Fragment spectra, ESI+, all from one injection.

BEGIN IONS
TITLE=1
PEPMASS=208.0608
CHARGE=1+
92.050 3
116.051 15 C8H6N+ (C2H4O4 lost)
134.061 18 C8H8NO+ (C2H2O3 lost)
144.045 25 C9H6NO+ (CH2O2 + H2O lost)
145.049 3
148.041 4
162.056 100 C9H8NO2+ (CH2O2 lost)
163.060 7
END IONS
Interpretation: Likely formula C10H9NO4 ([M+H]+, ion C10H10NO4+). Class: Indoles and derivatives. Eluted at 3.5 min.
Structure candidates for C10H9NO4 [M+H]+, most likely first: 14% 2-(7-hydroxy-2-oxo-1,3-dihydroindol-3-yl)acetic acid, O=C(O)CC1C(=O)Nc2c(O)cccc21 | 5% 2-(6-hydroxy-2-oxo-1,3-dihydroindol-3-yl)acetic acid, O=C(O)CC1C(=O)Nc2cc(O)ccc21 | 3% 2-(5-hydroxy-2-oxo-1,3-dihydroindol-3-yl)acetic acid, O=C(O)CC1C(=O)Nc2ccc(O)cc21 (in silico) | 78% none of these

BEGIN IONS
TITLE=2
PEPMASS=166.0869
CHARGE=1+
77.040 5
79.056 4
91.055 7 C7H7+ benzyl/tropylium
93.071 7 C7H9+ (C2H3NO2 lost)
95.050 5 C6H7O+ (C3H5NO lost)
103.055 72 C8H7+ (CH5NO2 lost)
104.058 6
105.045 11
107.050 2
120.081 100 C8H10N+ phenylalanine immonium
121.084 9
END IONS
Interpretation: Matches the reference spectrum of Phenylalanine. Formula C9H11NO2, ion [M+H]+, structure C(c1ccccc1)C(N)C(=O)O. Stereochemistry is not determined. Belongs to Organic acids and derivatives > Carboxylic acids and derivatives. Eluted at 1.2 min.

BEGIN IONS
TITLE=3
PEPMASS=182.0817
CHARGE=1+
77.040 4
84.082 2
91.055 100 C7H7+ benzyl/tropylium
92.057 7
95.050 43 C6H7O+ (C3H5NO2 lost)
97.969 2
103.054 3 C8H7+ (CH5NO3 lost)
105.045 13
107.050 14 C7H7O+ hydroxybenzyl
109.066 4 C7H9O+ (C2H3NO2 lost)
118.066 8 C8H8N+ (CH2O2 + H2O lost)
119.050 62 C8H7O+ (CH5NO2 lost)
120.053 6
123.045 47 C7H7O2+ (C2H5NO lost)
124.048 3
135.069 2
136.076 73 C8H10NO+ tyrosine immonium
137.080 5
147.045 8 C9H7O2+ (H2O + NH3 lost)
165.056 2 C9H9O3+ (NH3 lost)
END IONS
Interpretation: Level 2: Tyrosine | C9H11NO3 | [M+H]+ | NC(Cc1ccc(O)cc1)C(=O)O. Class: Organic acids and derivatives > Carboxylic acids and derivatives. Eluted at 0.5 min.

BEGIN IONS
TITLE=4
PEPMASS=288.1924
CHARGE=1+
70.066 4
72.083 28
73.086 2
84.081 10 C5H10N+
86.097 24 C5H12N+
110.072 5 C5H8N3+
120.082 12 C8H10N+
129.103 100 C6H13N2O+
130.090 3
130.106 6
132.083 2
132.103 9 C6H14NO2+
143.118 7 C7H15N2O+
147.111 3
157.098 4 C7H13N2O2+
175.120 4
186.093 5
189.124 3
286.142 3
END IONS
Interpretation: Likely formula C13H25N3O4 ([M+H]+, ion C13H26N3O4+). Eluted at 3.7 min.
Structure candidates for C13H25N3O4 [M+H]+, most likely first: 9% Gly-Val-Ile, CCC(C)C(NC(=O)C(NC(=O)CN)C(C)C)C(=O)O | 7% Gly-Val-Leu, CC(C)CC(NC(=O)C(NC(=O)CN)C(C)C)C(=O)O | 84% none of these

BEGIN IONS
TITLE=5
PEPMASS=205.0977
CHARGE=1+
91.055 4 C7H7+
115.055 19 C9H7+ (C2H6N2O2 lost)
116.057 2
117.059 12
118.066 94 C8H8N+ (C3H5NO2 lost)
119.069 6
130.066 18 C9H8N+ indolylmethyl (quinolinium)
131.072 2
132.081 29 C9H10N+ (C2H3NO2 lost)
133.085 3
142.066 22 C10H8N+ (CH5NO2 lost)
143.073 48 C10H9N+•
144.081 45 C10H10N+ (CH3NO2 lost)
145.068 2
145.085 4
146.061 100 C9H8NO+ (C2H5NO lost)
147.063 9
155.060 6
159.092 19 C10H11N2+ tryptophan immonium
160.076 3
170.061 16 C11H8NO+ (H2O + NH3 lost)
171.065 2
188.071 14 C11H10NO2+ (NH3 lost)
END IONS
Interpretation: Tryptophan, C11H12N2O2, [M+H]+, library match (level 2). SMILES NC(Cc1c[nH]c2ccccc12)C(=O)O. Eluted at 3.0 min.

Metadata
Organism or sample type: Rattus norvegicus
Instrument: impact
Preparation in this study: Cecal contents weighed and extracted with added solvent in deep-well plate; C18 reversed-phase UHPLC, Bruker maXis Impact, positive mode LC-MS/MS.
Material: cecal content
Method: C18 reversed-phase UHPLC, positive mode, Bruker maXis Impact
